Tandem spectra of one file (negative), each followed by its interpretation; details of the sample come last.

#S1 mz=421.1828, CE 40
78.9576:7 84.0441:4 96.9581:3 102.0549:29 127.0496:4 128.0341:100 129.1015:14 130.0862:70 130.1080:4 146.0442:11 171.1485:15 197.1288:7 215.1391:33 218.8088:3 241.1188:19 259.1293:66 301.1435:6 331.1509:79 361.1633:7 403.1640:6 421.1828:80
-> C17H29N2O10-; most likely C17H30N2O10 as [M-H]-. No structure assigned. (p = 0.96). Eluted at 87 s.
Peak formulas, by exact mass: 102.0549: C4H8NO2-; 128.0341: C5H6NO3-; 129.1015: C6H13N2O-; 130.0862: C6H12NO2-; 146.0442: C5H8NO4-; 171.1485: C9H19N2O-; 197.1288: C10H17N2O2-; 215.1391: C10H19N2O3-; 241.1188: C11H17N2O4-; 259.1293: C11H19N2O5-; 331.1509: C14H23N2O7-; 421.1828: precursor
Structure candidates for C17H30N2O10 [M-H]-, most likely first: N-Fructosyl isoleucylglutamate, CCC(C)C(NCC1(O)OCC(O)C(O)C1O)C(=O)NC(CCC(=O)O)C(=O)O: 9%; CC(C)CC(NCC(=O)C(O)C(O)C(O)CO)C(=O)NC(CCC(=O)O)C(=O)O (in silico): 6%; CCC(C)C(NCC(=O)C(O)C(O)C(O)CO)C(=O)NC(CCC(=O)O)C(=O)O (in silico): 4%; CCC(C)C(NC1(CO)OCC(O)C(O)C1O)C(=O)NC(CCC(=O)O)C(=O)O: 4%; not listed: 77%

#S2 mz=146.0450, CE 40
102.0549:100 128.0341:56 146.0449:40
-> Best structure, with high confidence: glutamic acid, NC(CCC(=O)O)C(=O)O (C5H9NO4, [M-H]-). Likely class: Carboxylic acids and derivatives. (p = 0.96). Eluted at 87 s.
Peak formulas, by exact mass: 102.0549: C4H8NO2-; 128.0341: C5H6NO3-; 146.0449: precursor
Structure candidates for C5H9NO4 [M-H]-, most likely first: glutamic acid, NC(CCC(=O)O)C(=O)O: 96%; not listed: 4%

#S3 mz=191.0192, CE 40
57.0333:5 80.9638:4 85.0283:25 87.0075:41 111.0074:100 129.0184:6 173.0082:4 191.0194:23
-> Putatively Citric acid (C6H8O7, [M-H]-): O=C(O)CC(O)(CC(=O)O)C(=O)O. Eluted at 84 s.
Peak formulas, by exact mass: 57.0333: C3H5O-; 85.0283: C4H5O2-; 87.0075: C3H3O3-; 111.0074: C5H3O3-; 129.0184: C5H5O4-; 173.0082: C6H5O6-; 191.0194: precursor

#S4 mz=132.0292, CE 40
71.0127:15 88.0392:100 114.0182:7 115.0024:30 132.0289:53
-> Composition C4H6NO4-; not identified further. Likely class: Carboxylic acids and derivatives. (p = 0.92). Eluted at 85 s.
Peak formulas, by exact mass: 71.0127: C3H3O2-; 88.0392: C3H6NO2-; 114.0182: C4H4NO3-; 115.0024: C4H3O4-; 132.0289: precursor

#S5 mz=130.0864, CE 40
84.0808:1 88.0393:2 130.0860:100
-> Composition C6H12NO2-; not identified further. Likely class: Carboxylic acids and derivatives. (p = 1.00). Eluted at 88 s.
Peak formulas, by exact mass: 84.0808: C5H10N-; 88.0393: C3H6NO2-; 130.0860: precursor

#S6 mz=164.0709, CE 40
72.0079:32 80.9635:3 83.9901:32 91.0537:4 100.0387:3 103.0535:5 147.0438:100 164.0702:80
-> Best structure, with high confidence: Phenylalanine, NC(Cc1ccccc1)C(=O)O (C9H11NO2, [M-H]-). Likely class: Carboxylic acids and derivatives. (p = 0.94). Eluted at 88 s.
Peak formulas, by exact mass: 72.0079: C2H2NO2-; 103.0535: C8H7-; 147.0438: C9H7O2-; 164.0702: precursor
Structure candidates for C9H11NO2 [M-H]-, most likely first: Phenylalanine, NC(Cc1ccccc1)C(=O)O: 94%; not listed: 6%

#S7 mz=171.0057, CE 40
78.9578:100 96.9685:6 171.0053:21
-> C3H8O6P-; most likely C3H9O6P as [M-H]-. No structure assigned. (p = 0.96). Eluted at 89 s.
Peak formulas, by exact mass: 78.9578: O3P-; 96.9685: H2O4P-; 171.0053: precursor
Structure candidates for C3H9O6P [M-H]-, most likely first: Glycerol 3-phosphate, O=P(O)(O)OCC(O)CO: 30%; Glycerol 2-phosphate, O=P(O)(O)OC(CO)CO: 23%; not listed: 47%

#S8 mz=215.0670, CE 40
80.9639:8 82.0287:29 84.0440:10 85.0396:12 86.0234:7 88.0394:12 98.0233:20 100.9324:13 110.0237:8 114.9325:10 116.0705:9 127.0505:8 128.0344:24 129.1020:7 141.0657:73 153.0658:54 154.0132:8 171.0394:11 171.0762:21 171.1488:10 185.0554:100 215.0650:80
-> Composition C8H11N2O5-; not identified further. Likely class: Carboxylic acids and derivatives. (p = 1.00). Eluted at 87 s.
Peak formulas, by exact mass: 82.0287: C4H4NO-; 84.0440: C4H6NO-; 85.0396: C3H5N2O-; 86.0234: C3H4NO2-; 88.0394: C3H6NO2-; 98.0233: C4H4NO2-; 110.0237: C5H4NO2-; 116.0705: C5H10NO2-; 127.0505: C5H7N2O2-; 128.0344: C5H6NO3-; 141.0657: C6H9N2O2-; 153.0658: C7H9N2O2-; 154.0132: C6H4NO4-; 171.0394: C6H7N2O4-; 171.0762: C7H11N2O3-; 185.0554: C7H9N2O4-; 215.0650: precursor

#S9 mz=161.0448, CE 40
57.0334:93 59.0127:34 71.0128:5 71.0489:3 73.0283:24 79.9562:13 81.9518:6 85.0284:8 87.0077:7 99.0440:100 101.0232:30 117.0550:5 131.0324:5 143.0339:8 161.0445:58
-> Level 2: Meglutol | C6H10O5 | [M-H]- | CC(O)(CC(=O)O)CC(=O)O. Class: Lipids and lipid-like molecules / Fatty Acyls. Eluted at 85 s.
Peak formulas, by exact mass: 57.0334: C3H5O-; 59.0127: C2H3O2- acetate or sugar cross-ring ion; 73.0283: C3H5O2-; 99.0440: C5H7O2-; 101.0232: C4H5O3-; 117.0550: C5H9O3-; 161.0445: precursor

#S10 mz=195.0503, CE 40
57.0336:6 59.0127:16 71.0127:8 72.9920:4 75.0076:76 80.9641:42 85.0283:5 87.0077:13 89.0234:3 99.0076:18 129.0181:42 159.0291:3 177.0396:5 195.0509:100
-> Level 3: C6H12O7 | [M-H]- | Gluconic acid or isomer | C(O)(CO)C(O)C(O)C(O)C(=O)O. Belongs to Organic oxygen compounds > Organooxygen compounds. Eluted at 87 s.
Peak formulas, by exact mass: 57.0336: C3H5O-; 59.0127: C2H3O2-; 71.0127: C3H3O2-; 72.9920: C2HO3-; 75.0076: C2H3O3-; 85.0283: C4H5O2-; 87.0077: C3H3O3-; 89.0234: C3H5O3-; 99.0076: C4H3O3-; 129.0181: C5H5O4-; 159.0291: C6H7O5-; 177.0396: C6H9O6-; 195.0509: precursor

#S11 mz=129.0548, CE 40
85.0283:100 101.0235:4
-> Composition C6H9O3-; not identified further. (p = 0.98). Eluted at 88 s.
Peak formulas, by exact mass: 85.0283: C4H5O2-

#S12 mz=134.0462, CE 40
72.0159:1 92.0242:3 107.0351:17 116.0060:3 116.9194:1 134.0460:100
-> Composition C5H4N5-; not identified further. (p = 1.00). Eluted at 85 s.
Peak formulas, by exact mass: 92.0242: C4H2N3-; 107.0351: C4H3N4-; 134.0460: precursor

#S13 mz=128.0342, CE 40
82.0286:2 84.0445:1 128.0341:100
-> Composition C5H6NO3-; not identified further. Likely class: Carboxylic acids and derivatives. (p = 1.00). Eluted at 87 s.
Peak formulas, by exact mass: 82.0286: C4H4NO-; 84.0445: C4H6NO-; 128.0341: precursor

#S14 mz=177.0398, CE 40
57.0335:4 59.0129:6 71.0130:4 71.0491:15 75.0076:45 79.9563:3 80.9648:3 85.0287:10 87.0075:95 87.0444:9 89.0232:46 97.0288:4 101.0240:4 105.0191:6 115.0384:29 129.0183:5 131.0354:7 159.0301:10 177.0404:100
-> Composition C6H9O6-; not identified further. (p = 1.00). Eluted at 87 s.
Peak formulas, by exact mass: 57.0335: C3H5O-; 59.0129: C2H3O2-; 71.0130: C3H3O2-; 71.0491: C4H7O-; 75.0076: C2H3O3-; 85.0287: C4H5O2-; 87.0075: C3H3O3-; 87.0444: C4H7O2-; 89.0232: C3H5O3-; 101.0240: C4H5O3-; 105.0191: C3H5O4-; 115.0384: C5H7O3-; 129.0183: C5H5O4-; 177.0404: precursor

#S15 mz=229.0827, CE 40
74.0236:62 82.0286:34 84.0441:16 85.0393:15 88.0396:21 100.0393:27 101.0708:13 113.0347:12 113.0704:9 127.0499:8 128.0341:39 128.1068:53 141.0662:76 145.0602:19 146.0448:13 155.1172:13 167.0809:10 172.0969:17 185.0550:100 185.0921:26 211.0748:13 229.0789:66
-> Composition C9H13N2O5-; not identified further. Likely class: Carboxylic acids and derivatives. (p = 0.99). Eluted at 85 s.
Peak formulas, by exact mass: 74.0236: C2H4NO2-; 82.0286: C4H4NO-; 84.0441: C4H6NO-; 85.0393: C3H5N2O-; 88.0396: C3H6NO2-; 100.0393: C4H6NO2-; 101.0708: C4H9N2O-; 113.0347: C4H5N2O2-; 113.0704: C5H9N2O-; 127.0499: C5H7N2O2-; 128.0341: C5H6NO3-; 141.0662: C6H9N2O2-; 145.0602: C5H9N2O3-; 146.0448: C5H8NO4-; 167.0809: C8H11N2O2-; 185.0550: C7H9N2O4-; 185.0921: C8H13N2O3-; 229.0789: precursor

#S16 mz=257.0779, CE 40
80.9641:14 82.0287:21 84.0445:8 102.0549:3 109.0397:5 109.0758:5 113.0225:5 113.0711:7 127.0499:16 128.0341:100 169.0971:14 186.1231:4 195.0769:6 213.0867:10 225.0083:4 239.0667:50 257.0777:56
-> Composition C10H13N2O6-; not identified further. Likely class: Carboxylic acids and derivatives. (p = 1.00). Eluted at 85 s.
Peak formulas, by exact mass: 82.0287: C4H4NO-; 84.0445: C4H6NO-; 109.0397: C5H5N2O-; 109.0758: C6H9N2-; 113.0225: C5H5O3-; 113.0711: C5H9N2O-; 127.0499: C5H7N2O2-; 128.0341: C5H6NO3-; 169.0971: C8H13N2O2-; 195.0769: C9H11N2O3-; 213.0867: C9H13N2O4-; 239.0667: C10H11N2O5-; 257.0777: precursor

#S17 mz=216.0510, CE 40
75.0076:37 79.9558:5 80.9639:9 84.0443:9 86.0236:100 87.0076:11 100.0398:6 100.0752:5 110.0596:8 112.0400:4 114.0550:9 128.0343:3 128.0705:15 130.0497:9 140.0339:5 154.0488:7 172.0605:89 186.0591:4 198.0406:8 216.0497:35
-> Composition C8H10NO6-; not identified further. Likely class: Carboxylic acids and derivatives. (p = 1.00). Eluted at 87 s.
Peak formulas, by exact mass: 75.0076: C2H3O3-; 84.0443: C4H6NO-; 86.0236: C3H4NO2-; 87.0076: C3H3O3-; 100.0398: C4H6NO2-; 100.0752: C5H10NO-; 110.0596: C6H8NO-; 114.0550: C5H8NO2-; 128.0705: C6H10NO2-; 130.0497: C5H8NO3-; 140.0339: C6H6NO3-; 154.0488: C7H8NO3-; 172.0605: C7H10NO4-; 198.0406: C8H8NO5-; 216.0497: precursor

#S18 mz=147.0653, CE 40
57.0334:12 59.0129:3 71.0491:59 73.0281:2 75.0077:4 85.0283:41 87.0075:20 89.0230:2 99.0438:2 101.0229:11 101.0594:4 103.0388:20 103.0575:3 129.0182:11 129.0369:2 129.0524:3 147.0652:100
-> Composition C6H11O4-; not identified further. (p = 1.00). Eluted at 88 s.
Peak formulas, by exact mass: 57.0334: C3H5O-; 59.0129: C2H3O2-; 71.0491: C4H7O-; 73.0281: C3H5O2-; 75.0077: C2H3O3-; 85.0283: C4H5O2-; 87.0075: C3H3O3-; 101.0229: C4H5O3-; 101.0594: C5H9O2-; 103.0388: C4H7O3-; 147.0652: precursor

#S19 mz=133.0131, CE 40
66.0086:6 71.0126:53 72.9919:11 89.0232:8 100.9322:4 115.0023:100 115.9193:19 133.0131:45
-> [M-H]-, C4H6O5, O=C(O)CC(O)C(=O)O, Malic acid [level 2]. Eluted at 86 s.
Peak formulas, by exact mass: 71.0126: C3H3O2-; 72.9919: C2HO3-; 89.0232: C3H5O3-; 115.0023: C4H3O4-; 133.0131: precursor

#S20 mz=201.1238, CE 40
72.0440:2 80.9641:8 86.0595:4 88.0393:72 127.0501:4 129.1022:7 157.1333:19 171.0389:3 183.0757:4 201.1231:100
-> Level 3: related to the [M-H]- ion of alanyl-L-alanine, CC(N)C(=O)NC(C)C(=O)O, with +C3H6 (+42.0470 Da). So [M-H]- of C9H18N2O3. The scaffold is a hypothesis. Eluted at 88 s.
Peak formulas, by exact mass: 72.0440: C3H6NO-; 88.0393: C3H6NO2-; 129.1022: C6H13N2O-; 157.1333: C8H17N2O-; 201.1231: precursor
